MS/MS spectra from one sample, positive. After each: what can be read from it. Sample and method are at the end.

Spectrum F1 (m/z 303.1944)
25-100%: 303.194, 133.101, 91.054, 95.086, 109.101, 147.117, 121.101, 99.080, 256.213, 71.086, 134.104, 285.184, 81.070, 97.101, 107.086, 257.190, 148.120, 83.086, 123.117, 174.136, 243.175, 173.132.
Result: Composition C19H27O3+; not identified further. (p = 0.99). It comes off at 4.7 min.
Peaks: 303.194 C19H27O3+ precursor; 285.184 C19H25O2+ loss of H2O; 257.190 C18H25O+ loss of CH2O2; 243.175 C17H23O+ loss of C2H4O2; 173.132 C13H17+; 147.117 C11H15+; 133.101 C10H13+; 123.117 C9H15+; 121.101 C9H13+; 109.101 C8H13+; 107.086 C8H11+; 99.080 C6H11O+; 97.101 C7H13+; 95.086 C7H11+; 91.054 C7H7+; 83.086 C6H11+; 81.070 C6H9+; 71.086 C5H11+

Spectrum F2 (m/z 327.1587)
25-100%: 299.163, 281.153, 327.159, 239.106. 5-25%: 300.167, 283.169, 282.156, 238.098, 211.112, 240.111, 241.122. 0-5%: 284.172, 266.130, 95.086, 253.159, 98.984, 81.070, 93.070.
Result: Composition C20H23O4+; not identified further. (p = 1.00). It comes off at 4.7 min.
Peaks: 327.159 C20H23O4+ precursor; 299.163 C19H23O3+ loss of CO; 283.169 C19H23O2+ loss of CO2; 281.153 C19H21O2+ loss of CH2O2; 241.122 C16H17O2+ loss of C4H6O2; 239.106 C16H15O2+ loss of C4H8O2; 211.112 C15H15O+

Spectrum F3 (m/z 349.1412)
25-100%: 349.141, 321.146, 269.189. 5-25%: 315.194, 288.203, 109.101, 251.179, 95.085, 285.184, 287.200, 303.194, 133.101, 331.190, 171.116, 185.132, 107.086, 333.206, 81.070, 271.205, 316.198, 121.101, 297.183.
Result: Composition C20H22NaO4+; not identified further. This ion alone may not settle the call. (p = 0.98). It comes off at 4.7 min.
Peaks: 349.141 C20H22NaO4+ precursor; 321.146 C19H22NaO3+ loss of CO; 185.132 C14H17+; 171.116 C13H15+; 133.101 C10H13+; 121.101 C9H13+; 109.101 C8H13+; 107.086 C8H11+; 95.085 C7H11+; 81.070 C6H9+

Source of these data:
Organism or sample type: Mus musculus
Mass spectrometer: Q Exactive
Study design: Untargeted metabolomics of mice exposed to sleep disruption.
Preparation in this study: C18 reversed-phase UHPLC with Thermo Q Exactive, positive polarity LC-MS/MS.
Treatment: sleep disruption (group not specified)
Method: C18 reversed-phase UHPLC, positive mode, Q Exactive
Strain: C57BL/6N
Dataset: ONR MouseStudy
Keywords: Sleep disruption
MassIVE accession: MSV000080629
